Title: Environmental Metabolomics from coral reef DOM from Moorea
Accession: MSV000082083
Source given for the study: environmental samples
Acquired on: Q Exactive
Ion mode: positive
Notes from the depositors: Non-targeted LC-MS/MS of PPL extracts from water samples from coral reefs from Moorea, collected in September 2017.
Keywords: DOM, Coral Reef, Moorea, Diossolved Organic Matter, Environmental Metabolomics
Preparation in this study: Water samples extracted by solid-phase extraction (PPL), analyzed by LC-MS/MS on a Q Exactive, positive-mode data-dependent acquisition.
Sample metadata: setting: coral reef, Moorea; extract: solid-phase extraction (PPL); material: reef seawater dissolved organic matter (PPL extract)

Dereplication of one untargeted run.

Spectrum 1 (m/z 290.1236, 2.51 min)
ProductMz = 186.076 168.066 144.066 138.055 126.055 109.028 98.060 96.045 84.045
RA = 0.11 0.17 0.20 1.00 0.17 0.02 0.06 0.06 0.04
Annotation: The ion is C12H20NO7+. Class: Organooxygen compounds.
Fragment ions: 84.045 = C4H6NO+ | 96.045 = C5H6NO+ | 98.060 = C5H8NO+ | 126.055 = C6H8NO2+ | 138.055 = C7H8NO2+ | 144.066 = C6H10NO3+ | 168.066 = C8H10NO3+ | 186.076 = C8H12NO4+

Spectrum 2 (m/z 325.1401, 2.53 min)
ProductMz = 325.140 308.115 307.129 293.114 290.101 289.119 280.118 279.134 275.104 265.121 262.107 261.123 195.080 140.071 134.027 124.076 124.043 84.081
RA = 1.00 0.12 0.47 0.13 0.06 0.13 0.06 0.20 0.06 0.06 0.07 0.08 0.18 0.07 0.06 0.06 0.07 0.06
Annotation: Ion C15H21N2O6+, likely [M+H]+ of C15H20N2O6; structure open.
Fragment ions: 84.081 = C5H10N+ | 124.076 = C7H10NO+ | 140.071 = C7H10NO2+ | 195.080 = C14H11O+ | 261.123 = C14H17N2O3+ loss of CH2O2 + H2O | 275.104 = C14H15N2O4+ loss of CH6O2 | 279.134 = C14H19N2O4+ loss of CH2O2 | 280.118 = C14H18NO5+ loss of CH3NO | 289.119 = C15H17N2O4+ loss of 2 H2O | 293.114 = C14H17N2O5+ loss of CH4O | 307.129 = C15H19N2O5+ loss of H2O | 325.140 = precursor

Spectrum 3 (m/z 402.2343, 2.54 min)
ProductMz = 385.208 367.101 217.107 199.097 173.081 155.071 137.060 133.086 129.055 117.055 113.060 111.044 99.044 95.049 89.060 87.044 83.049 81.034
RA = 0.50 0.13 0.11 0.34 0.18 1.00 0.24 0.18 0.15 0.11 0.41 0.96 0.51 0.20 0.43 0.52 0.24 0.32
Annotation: Ion C16H36NO10+, likely [M+NH4]+ of C16H32O10; structure open. Class: Organooxygen compounds.
Fragment ions: 81.034 = C5H5O+ | 83.049 = C5H7O+ | 87.044 = C4H7O2+ | 89.060 = C4H9O2+ | 95.049 = C6H7O+ | 99.044 = C5H7O2+ | 111.044 = C6H7O2+ | 113.060 = C6H9O2+ | 117.055 = C5H9O3+ | 129.055 = C6H9O3+ | 133.086 = C6H13O3+ | 137.060 = C8H9O2+ | 155.071 = C8H11O3+ | 173.081 = C8H13O4+ | 199.097 = C10H15O4+ | 217.107 = C10H17O5+ | 385.208 = C16H33O10+ loss of NH3

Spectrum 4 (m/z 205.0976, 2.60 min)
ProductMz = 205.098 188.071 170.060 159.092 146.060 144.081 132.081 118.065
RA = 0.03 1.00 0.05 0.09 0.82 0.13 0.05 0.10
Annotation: Tryptophan, C11H12N2O2, [M+H]+, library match (level 2). SMILES NC(Cc1c[nH]c2ccccc12)C(=O)O Could also be O=C(O)CNCc1c[nH]c2ccccc12. Class: Organoheterocyclic compounds / Indoles and derivatives.
Fragment ions: 118.065 = C8H8N+ loss of C3H5NO2 | 132.081 = C9H10N+ loss of C2H3NO2 | 144.081 = C10H10N+ loss of CH3NO2 | 146.060 = C9H8NO+ loss of C2H5NO | 159.092 = C10H11N2+ loss of CH2O2 | 170.060 = C11H8NO+ loss of H2O + NH3 | 188.071 = C11H10NO2+ loss of NH3 | 205.098 = precursor

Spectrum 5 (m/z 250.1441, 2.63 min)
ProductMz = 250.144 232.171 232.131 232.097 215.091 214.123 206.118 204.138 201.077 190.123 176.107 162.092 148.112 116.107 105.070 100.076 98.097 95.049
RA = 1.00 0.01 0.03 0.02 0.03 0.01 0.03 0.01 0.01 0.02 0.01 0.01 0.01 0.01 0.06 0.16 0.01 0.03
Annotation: The ion is C14H20NO3+.
Fragment ions: 95.049 = C6H7O+ | 98.097 = C6H12N+ | 100.076 = C5H10NO+ | 105.070 = C8H9+ | 116.107 = C6H14NO+ | 148.112 = C10H14N+ | 162.092 = C10H12NO+ loss of C4H8O2 | 176.107 = C11H14NO+ loss of C3H6O2 | 190.123 = C12H16NO+ loss of C2H4O2 | 204.138 = C13H18NO+ loss of CH2O2 | 206.118 = C12H16NO2+ loss of C2H4O | 214.123 = C14H16NO+ loss of 2 H2O | 250.144 = precursor
